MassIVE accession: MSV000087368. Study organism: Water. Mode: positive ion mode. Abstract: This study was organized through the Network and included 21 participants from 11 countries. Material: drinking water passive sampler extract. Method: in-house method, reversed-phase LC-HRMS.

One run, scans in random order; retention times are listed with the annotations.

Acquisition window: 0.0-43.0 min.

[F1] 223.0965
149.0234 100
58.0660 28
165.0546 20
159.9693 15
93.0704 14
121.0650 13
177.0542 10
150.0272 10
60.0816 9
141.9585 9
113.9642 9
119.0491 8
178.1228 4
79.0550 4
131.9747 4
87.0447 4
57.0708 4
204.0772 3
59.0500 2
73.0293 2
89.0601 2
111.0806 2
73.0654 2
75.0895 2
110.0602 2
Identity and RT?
C12H15O4+; most likely C12H14O4 as [M+H]+. No structure assigned. Class: Benzene and substituted derivatives. RT = 112 s.
Structure candidates for C12H14O4 [M+H]+, most likely first: 0.28 Diethyl phthalate, CCOC(=O)c1ccccc1C(=O)OCC; 0.72 other
Annotated peaks: 177.0542 = C10H9O3+; 165.0546 = C9H9O3+; 149.0234 = C8H5O3+; 121.0650 = C8H9O+; 119.0491 = C8H7O+; 93.0704 = C7H9+

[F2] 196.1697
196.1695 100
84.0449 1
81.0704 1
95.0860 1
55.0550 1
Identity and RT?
Composition C12H22NO+; not identified further. RT = 21 s.
Annotated peaks: 196.1695 = C12H22NO+ (precursor); 95.0860 = C7H11+; 84.0449 = C4H6NO+; 81.0704 = C6H9+; 55.0550 = C4H7+

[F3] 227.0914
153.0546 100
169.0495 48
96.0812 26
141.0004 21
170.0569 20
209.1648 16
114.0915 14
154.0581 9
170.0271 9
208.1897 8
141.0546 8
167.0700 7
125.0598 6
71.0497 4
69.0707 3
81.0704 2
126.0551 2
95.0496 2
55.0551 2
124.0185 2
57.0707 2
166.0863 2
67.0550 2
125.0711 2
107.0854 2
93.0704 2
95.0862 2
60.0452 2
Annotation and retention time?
C11H15O5+; most likely C11H14O5 as [M+H]+. No structure assigned. RT = 116 s.
Structure candidates for C11H14O5 [M+H]+, most likely first: 0.48 2,6-dimethoxy-1-acetonylquinol, COC1=CC(=O)C=C(OC)C1(O)CC(C)=O; 0.52 other
Annotated peaks: 170.0569 = C8H10O4+•; 169.0495 = C8H9O4+; 167.0700 = C9H11O3+; 153.0546 = C8H9O3+; 141.0546 = C7H9O3+; 125.0598 = C7H9O2+

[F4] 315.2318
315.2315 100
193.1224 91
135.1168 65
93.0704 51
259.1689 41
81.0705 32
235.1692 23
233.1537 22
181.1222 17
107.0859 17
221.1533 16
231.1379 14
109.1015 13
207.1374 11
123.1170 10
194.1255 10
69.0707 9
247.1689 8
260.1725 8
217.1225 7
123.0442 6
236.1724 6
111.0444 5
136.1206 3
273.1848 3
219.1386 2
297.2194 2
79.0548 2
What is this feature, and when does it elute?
C21H31O2+; most likely C21H30O2 as [M+H]+. No structure assigned. RT = 117 s.
Structure candidates for C21H30O2 [M+H]+, most likely first: 0.21 delta9-Tetrahydrocannabinol, CCCCCc1cc(O)c2c(c1)OC(C)(C)C1CCC(C)=CC21; 0.19 Cannabidiol, C=C(C)C1CCC(C)=CC1c1c(O)cc(CCCCC)cc1O; 0.04 Isotetrahydrocannabinol, C=C(C)C1CCC2(C)CC1c1c(O)cc(CCCCC)cc1O2; 0.04 C=C(C)C1CCC=C(C)C1c1c(O)cc(CCCCC)cc1O; 0.04 CC=CC1CCC(C)=CC1c1c(O)cc(CCCCC)cc1O; 0.48 other
Annotated peaks: 315.2315 = C21H31O2+ (precursor); 259.1689 = C17H23O2+; 247.1689 = C16H23O2+; 235.1692 = C15H23O2+; 233.1537 = C15H21O2+; 231.1379 = C15H19O2+; 221.1533 = C14H21O2+; 217.1225 = C14H17O2+; 207.1374 = C13H19O2+; 193.1224 = C12H17O2+; 181.1222 = C11H17O2+; 135.1168 = C10H15+; 123.1170 = C9H15+; 123.0442 = C7H7O2+; 111.0444 = C6H7O2+; 109.1015 = C8H13+; 107.0859 = C8H11+; 93.0704 = C7H9+; 81.0705 = C6H9+; 69.0707 = C5H9+

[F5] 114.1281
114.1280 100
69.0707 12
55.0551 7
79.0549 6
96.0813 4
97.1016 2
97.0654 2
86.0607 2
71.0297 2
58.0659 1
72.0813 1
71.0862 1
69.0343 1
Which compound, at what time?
C7H16N+; most likely C7H15N as [M+H]+. No structure assigned. RT = 12 s.
Structure candidates for C7H15N [M+H]+, most likely first: 0.06 Azocane, C1CCCNCCC1; 0.05 2,6-Dimethylpiperidine, CC1CCCC(C)N1; 0.05 2-ethylpiperidine, CCC1CCCCN1; 0.04 2,4-dimethylpiperidine, CC1CCNC(C)C1; 0.80 other
Annotated peaks: 114.1280 = C7H16N+ (precursor); 97.1016 = C7H13+; 72.0813 = C4H10N+; 71.0862 = C5H11+; 69.0707 = C5H9+; 58.0659 = C3H8N+; 55.0551 = C4H7+

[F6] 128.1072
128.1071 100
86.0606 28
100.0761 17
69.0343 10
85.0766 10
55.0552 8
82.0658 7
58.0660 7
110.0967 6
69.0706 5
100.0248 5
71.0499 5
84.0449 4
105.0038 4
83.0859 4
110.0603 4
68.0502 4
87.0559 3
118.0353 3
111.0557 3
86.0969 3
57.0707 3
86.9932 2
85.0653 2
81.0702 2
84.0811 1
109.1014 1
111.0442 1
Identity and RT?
Composition C7H14NO+; not identified further. RT = 85 s.
Annotated peaks: 128.1071 = C7H14NO+ (precursor); 110.0967 = C7H12N+; 100.0761 = C5H10NO+; 86.0969 = C5H12N+; 86.0606 = C4H8NO+; 85.0653 = C5H9O+; 84.0811 = C5H10N+; 84.0449 = C4H6NO+; 83.0859 = C6H11+; 82.0658 = C5H8N+; 81.0702 = C6H9+; 71.0499 = C4H7O+; 69.0706 = C5H9+; 69.0343 = C4H5O+; 68.0502 = C4H6N+; 58.0660 = C3H8N+; 57.0707 = C4H9+; 55.0552 = C4H7+

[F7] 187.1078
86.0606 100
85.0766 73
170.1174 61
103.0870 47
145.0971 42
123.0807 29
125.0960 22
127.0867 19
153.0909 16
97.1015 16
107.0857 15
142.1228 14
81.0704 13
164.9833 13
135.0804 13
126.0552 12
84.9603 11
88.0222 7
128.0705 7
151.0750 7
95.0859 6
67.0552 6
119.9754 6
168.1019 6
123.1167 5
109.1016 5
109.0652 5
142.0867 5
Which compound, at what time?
C8H15N2O3+; most likely C8H14N2O3 as [M+H]+. No structure assigned. RT = 105 s.
Structure candidates for C8H14N2O3 [M+H]+, most likely first: 0.29 N-[2-(diacetylamino)ethyl]acetamide, CC(=O)NCCN(C(C)=O)C(C)=O; 0.71 other
Annotated peaks: 145.0971 = C6H13N2O2+; 142.0867 = C7H12NO2+; 128.0705 = C6H10NO2+; 127.0867 = C6H11N2O+; 126.0552 = C6H8NO2+; 109.0652 = C7H9O+; 103.0870 = C4H11N2O+; 97.1015 = C7H13+; 95.0859 = C7H11+; 86.0606 = C4H8NO+; 85.0766 = C4H9N2+; 81.0704 = C6H9+; 67.0552 = C5H7+

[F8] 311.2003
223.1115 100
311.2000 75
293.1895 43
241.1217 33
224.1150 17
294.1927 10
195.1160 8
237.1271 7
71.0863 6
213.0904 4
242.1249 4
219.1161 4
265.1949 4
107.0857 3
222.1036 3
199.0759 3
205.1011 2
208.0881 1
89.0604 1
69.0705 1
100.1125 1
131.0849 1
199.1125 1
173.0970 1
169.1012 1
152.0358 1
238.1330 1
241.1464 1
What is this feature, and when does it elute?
[M+H]+ of C21H26O2: Cannabinol, CCCCCc1cc(O)c2c(c1)OC(C)(C)c1ccc(C)cc1-2, or an isomer much like it. RT = 53 s.
Structure candidates for C21H26O2 [M+H]+, most likely first: 0.37 Cannabinol, CCCCCc1cc(O)c2c(c1)OC(C)(C)c1ccc(C)cc1-2; 0.05 Cannabinodiol, C=C(C)c1ccc(C)cc1-c1c(O)cc(CCCCC)cc1O; 0.04 6,6,10-trimethyl-3-pentylbenzo[c]chromen-1-ol, CCCCCc1cc(O)c2c(c1)OC(C)(C)c1cccc(C)c1-2; 0.54 other
Annotated peaks: 311.2000 = C21H27O2+ (precursor); 293.1895 = C21H25O+; 241.1217 = C16H17O2+; 237.1271 = C17H17O+; 223.1115 = C16H15O+; 213.0904 = C14H13O2+; 195.1160 = C15H15+; 71.0863 = C5H11+

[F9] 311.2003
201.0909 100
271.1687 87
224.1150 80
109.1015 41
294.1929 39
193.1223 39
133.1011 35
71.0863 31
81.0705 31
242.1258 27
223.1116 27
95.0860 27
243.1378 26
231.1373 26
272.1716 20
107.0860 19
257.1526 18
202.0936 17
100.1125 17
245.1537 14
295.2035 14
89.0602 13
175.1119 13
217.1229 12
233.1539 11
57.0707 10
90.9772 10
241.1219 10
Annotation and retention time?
Composition C21H27O2+; not identified further. RT = 29 s.
Annotated peaks: 271.1687 = C18H23O2+; 245.1537 = C16H21O2+; 243.1378 = C16H19O2+; 241.1219 = C16H17O2+; 233.1539 = C15H21O2+; 231.1373 = C15H19O2+; 223.1116 = C16H15O+; 217.1229 = C14H17O2+; 201.0909 = C13H13O2+; 193.1223 = C12H17O2+; 175.1119 = C12H15O+; 133.1011 = C10H13+; 109.1015 = C8H13+; 107.0860 = C8H11+; 95.0860 = C7H11+; 81.0705 = C6H9+; 71.0863 = C5H11+; 57.0707 = C4H9+

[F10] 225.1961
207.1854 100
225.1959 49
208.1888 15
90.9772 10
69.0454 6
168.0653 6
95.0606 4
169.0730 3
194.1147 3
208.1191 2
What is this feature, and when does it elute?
C13H25N2O+; most likely C13H24N2O as [M+H]+. No structure assigned. RT = 66 s.
Structure candidates for C13H24N2O [M+H]+, most likely first: 0.36 1-(1H-imidazol-2-yl)decan-1-ol, CCCCCCCCCC(O)c1ncc[nH]1; 0.12 1-(1H-imidazol-2-yl)decan-2-ol, CCCCCCCCC(O)Cc1ncc[nH]1; 0.04 CCCCCCCCCC(O)c1cnc[nH]1 (in silico); 0.48 other
Annotated peaks: 225.1959 = C13H25N2O+ (precursor); 207.1854 = C13H23N2+; 69.0454 = C3H5N2+

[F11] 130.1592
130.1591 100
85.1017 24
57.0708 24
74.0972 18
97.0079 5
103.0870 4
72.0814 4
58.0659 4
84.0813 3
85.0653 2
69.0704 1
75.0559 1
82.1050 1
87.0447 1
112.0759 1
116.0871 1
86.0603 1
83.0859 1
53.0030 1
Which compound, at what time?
Composition C8H20N+; not identified further. Class: Organonitrogen compounds. RT = 125 s.
Annotated peaks: 130.1591 = C8H20N+ (precursor); 85.1017 = C6H13+; 74.0972 = C4H12N+; 72.0814 = C4H10N+; 69.0704 = C5H9+; 58.0659 = C3H8N+; 57.0708 = C4H9+

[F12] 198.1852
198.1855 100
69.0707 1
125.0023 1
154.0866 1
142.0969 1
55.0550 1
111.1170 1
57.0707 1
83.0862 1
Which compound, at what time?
Composition C12H24NO+; not identified further. RT = 99 s.
Annotated peaks: 198.1855 = C12H24NO+ (precursor); 111.1170 = C8H15+; 83.0862 = C6H11+; 69.0707 = C5H9+; 57.0707 = C4H9+; 55.0550 = C4H7+

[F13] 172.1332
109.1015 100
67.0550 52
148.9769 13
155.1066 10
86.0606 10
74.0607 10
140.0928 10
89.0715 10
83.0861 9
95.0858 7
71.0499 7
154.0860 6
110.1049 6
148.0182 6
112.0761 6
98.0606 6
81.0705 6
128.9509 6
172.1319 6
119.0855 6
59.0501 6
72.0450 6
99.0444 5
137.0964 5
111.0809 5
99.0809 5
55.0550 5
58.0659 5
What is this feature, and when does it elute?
Composition C9H18NO2+; not identified further. RT = 86 s.
Annotated peaks: 172.1319 = C9H18NO2+ (precursor); 155.1066 = C9H15O2+; 137.0964 = C9H13O+; 119.0855 = C9H11+; 111.0809 = C7H11O+; 109.1015 = C8H13+; 99.0809 = C6H11O+; 99.0444 = C5H7O2+; 95.0858 = C7H11+; 83.0861 = C6H11+; 81.0705 = C6H9+; 71.0499 = C4H7O+; 67.0550 = C5H7+; 59.0501 = C3H7O+; 55.0550 = C4H7+

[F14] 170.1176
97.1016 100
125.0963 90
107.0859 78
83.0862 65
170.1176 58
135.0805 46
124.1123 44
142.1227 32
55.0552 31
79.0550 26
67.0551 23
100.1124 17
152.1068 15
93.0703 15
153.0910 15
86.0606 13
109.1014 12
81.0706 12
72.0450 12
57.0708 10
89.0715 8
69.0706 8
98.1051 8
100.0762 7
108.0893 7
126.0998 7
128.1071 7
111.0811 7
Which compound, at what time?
Composition C9H16NO2+; not identified further. RT = 68 s.
Annotated peaks: 170.1176 = C9H16NO2+ (precursor); 153.0910 = C9H13O2+; 152.1068 = C9H14NO+; 142.1227 = C8H16NO+; 135.0805 = C9H11O+; 128.1071 = C7H14NO+; 125.0963 = C8H13O+; 124.1123 = C8H14N+; 111.0811 = C7H11O+; 109.1014 = C8H13+; 107.0859 = C8H11+; 100.1124 = C6H14N+; 100.0762 = C5H10NO+; 97.1016 = C7H13+; 93.0703 = C7H9+; 86.0606 = C4H8NO+; 83.0862 = C6H11+; 81.0706 = C6H9+; 79.0550 = C6H7+; 72.0450 = C3H6NO+; 69.0706 = C5H9+; 67.0551 = C5H7+; 57.0708 = C4H9+; 55.0552 = C4H7+

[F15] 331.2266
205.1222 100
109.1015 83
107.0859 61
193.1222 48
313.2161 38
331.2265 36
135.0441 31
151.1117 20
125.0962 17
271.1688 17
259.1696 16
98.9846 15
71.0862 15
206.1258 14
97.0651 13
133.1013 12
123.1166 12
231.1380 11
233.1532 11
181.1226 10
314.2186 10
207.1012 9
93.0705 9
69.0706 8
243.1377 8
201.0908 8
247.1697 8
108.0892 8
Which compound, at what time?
Composition C21H31O3+; not identified further. RT = 80 s.
Annotated peaks: 331.2265 = C21H31O3+ (precursor); 313.2161 = C21H29O2+; 271.1688 = C18H23O2+; 259.1696 = C17H23O2+; 247.1697 = C16H23O2+; 243.1377 = C16H19O2+; 233.1532 = C15H21O2+; 231.1380 = C15H19O2+; 207.1012 = C12H15O3+; 205.1222 = C13H17O2+; 201.0908 = C13H13O2+; 193.1222 = C12H17O2+; 181.1226 = C11H17O2+; 151.1117 = C10H15O+; 135.0441 = C8H7O2+; 133.1013 = C10H13+; 125.0962 = C8H13O+; 123.1166 = C9H15+; 109.1015 = C8H13+; 107.0859 = C8H11+; 97.0651 = C6H9O+; 93.0705 = C7H9+; 71.0862 = C5H11+; 69.0706 = C5H9+

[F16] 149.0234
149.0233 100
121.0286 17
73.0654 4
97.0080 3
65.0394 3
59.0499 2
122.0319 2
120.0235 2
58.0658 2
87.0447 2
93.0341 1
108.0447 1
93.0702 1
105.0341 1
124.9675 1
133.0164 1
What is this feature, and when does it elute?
Composition C8H5O3+; not identified further. RT = 84 s.
Annotated peaks: 149.0233 = C8H5O3+ (precursor); 121.0286 = C7H5O2+; 93.0341 = C6H5O+; 65.0394 = C5H5+

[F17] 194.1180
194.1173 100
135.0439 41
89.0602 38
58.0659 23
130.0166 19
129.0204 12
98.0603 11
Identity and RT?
Composition C11H16NO2+; not identified further. RT = 37 s.
Structure candidates, most likely first: 0.22 (3-carboxyphenyl)methyl-trimethylazanium, C[N+](C)(C)Cc1cccc(C(=O)O)c1 as [M]+; 0.17 (4-carboxyphenyl)methyl-trimethylazanium, C[N+](C)(C)Cc1ccc(C(=O)O)cc1 as [M]+; 0.11 1,3-Benzodioxolylbutanamine, CCC(N)Cc1ccc2c(c1)OCO2 as [M+H]+; 0.03 C[N+](C)(C)CC(=O)c1ccc(O)cc1 as [M]+ (in silico); 0.47 other
Annotated peaks: 194.1173 = C11H16NO2+ (precursor); 135.0439 = C8H7O2+; 98.0603 = C5H8NO+; 58.0659 = C3H8N+

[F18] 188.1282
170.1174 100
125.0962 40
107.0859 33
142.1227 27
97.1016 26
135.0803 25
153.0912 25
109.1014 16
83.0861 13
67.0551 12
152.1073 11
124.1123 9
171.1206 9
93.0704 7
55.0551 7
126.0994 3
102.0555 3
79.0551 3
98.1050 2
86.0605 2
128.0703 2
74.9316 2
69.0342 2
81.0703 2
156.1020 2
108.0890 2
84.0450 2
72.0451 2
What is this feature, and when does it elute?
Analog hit: Azelaic acid | O=C(O)CCCCCCCC(=O)O | [M+H]+ | delta -0.9840 | +HN -O. 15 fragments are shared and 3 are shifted. That gives C9H17NO3 ([M+H]+). The scaffold is a hypothesis. RT = 68 s.
Annotated peaks: 170.1174 = C9H16NO2+; 153.0912 = C9H13O2+; 152.1073 = C9H14NO+; 142.1227 = C8H16NO+; 135.0803 = C9H11O+; 125.0962 = C8H13O+; 124.1123 = C8H14N+; 109.1014 = C8H13+; 107.0859 = C8H11+; 97.1016 = C7H13+; 93.0704 = C7H9+; 83.0861 = C6H11+; 81.0703 = C6H9+; 79.0551 = C6H7+; 67.0551 = C5H7+; 55.0551 = C4H7+

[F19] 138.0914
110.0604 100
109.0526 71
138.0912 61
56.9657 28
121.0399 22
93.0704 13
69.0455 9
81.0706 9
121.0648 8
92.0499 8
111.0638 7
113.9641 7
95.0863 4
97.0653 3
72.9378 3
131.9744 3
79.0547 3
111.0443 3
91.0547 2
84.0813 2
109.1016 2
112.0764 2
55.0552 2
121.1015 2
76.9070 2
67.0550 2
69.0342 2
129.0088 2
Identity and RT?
C8H12NO+; most likely C8H11NO as [M+H]+. No structure assigned. RT = 47 s.
Structure candidates for C8H11NO [M+H]+, most likely first: 0.10 4-(ethylamino)phenol, CCNc1ccc(O)cc1; 0.90 other
Annotated peaks: 138.0912 = C8H12NO+ (precursor); 121.0648 = C8H9O+; 110.0604 = C6H8NO+; 109.0526 = C6H7NO+•; 93.0704 = C7H9+; 92.0499 = C6H6N+; 81.0706 = C6H9+
